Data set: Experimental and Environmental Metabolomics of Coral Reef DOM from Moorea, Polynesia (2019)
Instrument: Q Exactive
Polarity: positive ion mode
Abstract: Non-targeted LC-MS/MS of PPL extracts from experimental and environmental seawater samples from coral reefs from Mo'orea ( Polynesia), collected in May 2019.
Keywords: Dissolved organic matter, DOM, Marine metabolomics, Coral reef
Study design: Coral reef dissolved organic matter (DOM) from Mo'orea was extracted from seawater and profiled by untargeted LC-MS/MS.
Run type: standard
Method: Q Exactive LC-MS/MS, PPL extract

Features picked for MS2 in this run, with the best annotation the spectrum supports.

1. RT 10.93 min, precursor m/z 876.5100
257.1538  28 [C17H21O2+], 213.1117  78 [C11H17O4+], 195.1016  100 [C11H15O3+], 177.0911  66 [C11H13O2+], 167.1067  30 [C10H15O2+], 161.0964  42 [C11H13O+], 149.0963  54 [C10H13O+], 145.1013  31 [C11H13+], 139.0752  39 [C8H11O2+], 133.1013  32 [C10H13+], 121.0648  37 [C8H9O+], 119.0854  28 [C9H11+], 107.0855  26 [C8H11+], 85.0650  41 [C5H9O+].
What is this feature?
Composition C47H74NO14+; not identified further. Estimated probability 1.00.

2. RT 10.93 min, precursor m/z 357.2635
311.2218  97 [C18H31O4+ (loss of C2H6O)], 293.2112  98 [C18H29O3+ (loss of C2H8O2)], 275.2008  45 [C18H27O2+ (loss of C2H10O3)], 265.2168  47 [C17H29O2+ (loss of C3H8O3)], 237.2213  42 [C16H29O+ (loss of C4H8O4)], 135.1168  38 [C10H15+], 133.1012  37 [C10H13+], 121.1012  46 [C9H13+], 111.0441  36 [C6H7O2+], 109.1013  56 [C8H13+], 107.0855  33 [C8H11+], 95.0856  100 [C7H11+], 93.0699  37 [C7H9+], 81.0701  75 [C6H9+].
Best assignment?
Ion C20H37O5+, likely [M+H]+ of C20H36O5; structure open. Estimated probability 0.85.

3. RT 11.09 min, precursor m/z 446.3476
347.2582  80 [C22H35O3+ (loss of C2H13NO3)], 173.1328  66 [C13H17+], 159.1171  90 [C12H15+], 149.1327  65 [C11H17+], 135.1170  83 [C10H15+], 133.1013  82 [C10H13+], 121.1012  100 [C9H13+], 119.0856  59 [C9H11+], 109.1012  77 [C8H13+], 107.0856  83 [C8H11+], 95.0856  89 [C7H11+], 95.0493  52 [C6H7O+], 93.0699  82 [C7H9+], 81.0701  84 [C6H9+].
Which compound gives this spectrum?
Ion C24H48NO6+, likely [M+NH4]+ of C24H44O6; structure open. Estimated probability 0.98.

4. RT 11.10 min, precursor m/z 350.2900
333.2635  3, 318.2140  4, 262.1886  5, 179.0915  19 [C7H15O5+ (loss of C11H25N)], 151.0966  14 [C6H15O4+ (loss of C12H25NO)], 133.0859  3, 119.0703  3, 117.0546  100 [C5H9O3+], 107.0703  6 [C4H11O3+], 103.0754  6 [C5H11O2+], 103.0390  3, 89.0598  16, 87.0442  6 [C4H7O2+], 85.1013  8 [C6H13+].
Which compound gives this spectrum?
Ion C18H40NO5+, likely [M+NH4]+ of C18H36O5; structure open. Class: Carboxylic acids and derivatives. Estimated probability 0.94.
Chance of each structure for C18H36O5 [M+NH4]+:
CCCCCCCCCCCOCCOCCOCC(=O)OC (in silico), p=0.08
CCCCCCCCCCCOCCOCCOCCOC=O (in silico), p=0.04
other, p=0.88

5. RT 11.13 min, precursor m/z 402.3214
353.2685  10 [C21H37O4+ (loss of CH7NO)], 339.2531  47 [C20H35O4+ (loss of C2H9NO)], 321.2426  100 [C20H33O3+ (loss of C2H11NO2)], 303.2319  18 [C20H31O2+ (loss of C2H13NO3)], 293.2475  11 [C19H33O2+ (loss of C3H11NO3)], 275.2370  5 [C19H31O+ (loss of C3H13NO4)], 251.2370  8 [C17H31O+ (loss of C5H13NO4)], 135.1168  5 [C10H15+], 125.0597  5 [C7H9O2+], 121.1012  6 [C9H13+], 109.1012  6 [C8H13+], 97.0648  4 [C6H9O+], 95.0855  9 [C7H11+], 81.0700  8 [C6H9+].
Annotation?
Composition C22H44NO5+; not identified further. Estimated probability 1.00.

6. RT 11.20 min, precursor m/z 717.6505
436.3780  3, 418.3680  7 [C27H48NO2+], 172.1333  100 [C9H18NO2+], 154.1227  62 [C9H16NO+], 137.0963  3, 136.1117  2, 119.0857  2, 111.1173  1, 109.1013  11 [C8H13+], 95.0854  2, 93.0701  1, 91.0543  1.
Annotation?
Precursor ion composition C45H85N2O4+; no structure assigned.

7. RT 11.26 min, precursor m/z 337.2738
305.2475  100 [C20H33O2+ (loss of CH4O)], 277.2528  38 [C19H33O+ (loss of C2H4O2)], 259.2422  18 [C19H31+ (loss of C2H6O3)], 221.1537  16 [C14H21O2+ (loss of C7H16O)], 135.1170  19 [C10H15+], 123.1168  18 [C9H15+], 121.1013  23 [C9H13+], 109.1013  31 [C8H13+], 107.0855  16 [C8H11+], 97.1013  14 [C7H13+], 95.0856  35 [C7H11+], 93.0700  17 [C7H9+], 83.0857  17 [C6H11+], 81.0700  29 [C6H9+].
Annotation?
Composition C21H37O3+; not identified further. Estimated probability 1.00.

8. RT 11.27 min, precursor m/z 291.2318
291.2320  100 [C19H31O2+ precursor], 259.2057  27 [C18H27O+ (loss of CH4O)], 241.1955  20 [C18H25+ (loss of CH6O2)], 175.1483  19 [C13H19+ (loss of C6H12O2)], 163.1483  27 [C12H19+ (loss of C7H12O2)], 149.1326  30 [C11H17+ (loss of C8H14O2)], 135.1168  34 [C10H15+ (loss of C9H16O2)], 133.1012  19 [C10H13+ (loss of C9H18O2)], 121.1012  45 [C9H13+ (loss of C10H18O2)], 109.1013  25 [C8H13+ (loss of C11H18O2)], 107.0856  27 [C8H11+ (loss of C11H20O2)], 95.0856  27 [C7H11+ (loss of C12H20O2)], 93.0699  34 [C7H9+ (loss of C12H22O2)], 81.0701  27 [C6H9+].
Annotation?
Composition C19H31O2+; not identified further. Estimated probability 1.00.

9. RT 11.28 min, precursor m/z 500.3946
433.3300  49, 419.3164  86 [C26H43O4+ (loss of C2H11NO2)], 401.3052  100 [C26H41O3+ (loss of C2H13NO3)], 383.2950  32 [C26H39O2+ (loss of C2H15NO4)], 373.3109  53 [C25H41O2+ (loss of C3H13NO4)], 149.1326  18 [C11H17+], 135.1168  25 [C10H15+], 123.1167  23 [C9H15+], 121.1013  27 [C9H13+], 109.1012  32 [C8H13+], 107.0857  19 [C8H11+], 95.0856  47 [C7H11+], 93.0701  19 [C7H9+], 81.0701  36 [C6H9+].
What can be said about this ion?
Ion C28H54NO6+, likely [M+NH4]+ of C28H50O6; structure open. Estimated probability 1.00.

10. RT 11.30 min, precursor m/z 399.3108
335.2581  86 [C21H35O3+ (loss of C2H8O2)], 317.2476  69 [C21H33O2+ (loss of C2H10O3)], 307.2635  48 [C20H35O2+ (loss of C3H8O3)], 135.1171  49 [C10H15+], 133.1013  39 [C10H13+], 123.1168  52 [C9H15+], 121.1013  50 [C9H13+], 109.1012  99 [C8H13+], 107.0857  40 [C8H11+], 97.1012  37 [C7H13+], 95.0856  100 [C7H11+], 93.0702  39 [C7H9+], 83.0857  41 [C6H11+], 81.0701  82 [C6H9+].
Identity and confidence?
Ion C23H43O5+, likely [M+H]+ of C23H42O5; structure open. Estimated probability 0.79.

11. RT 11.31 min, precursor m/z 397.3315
365.3048  15 [C23H41O3+ (loss of CH4O)], 347.2950  21 [C23H39O2+ (loss of CH6O2)], 333.2787  19 [C22H37O2+ (loss of C2H8O2)], 193.1589  15 [C13H21O+], 145.0861  14 [C7H13O3+], 135.1167  20 [C10H15+], 123.1168  16 [C9H15+], 121.1013  21 [C9H13+], 113.0597  22 [C6H9O2+], 109.1013  100 [C8H13+], 107.0856  16 [C8H11+], 95.0856  27 [C7H11+], 85.0650  14 [C5H9O+], 81.0701  25 [C6H9+].
What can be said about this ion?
Composition C24H45O4+; not identified further. Estimated probability 0.99.

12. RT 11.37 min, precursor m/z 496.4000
283.1753  52, 239.1486  4, 195.1226  5 [C8H19O5+], 177.1122  17, 151.0969  2, 135.1170  1, 133.0859  65, 109.1013  1, 107.0701  2, 95.0854  2, 89.0598  100, 87.0441  2, 85.1013  1, 81.0701  2.
What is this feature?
Composition C29H54NO5+; not identified further. Another ion of the same compound would help confirm this. Estimated probability 0.90.
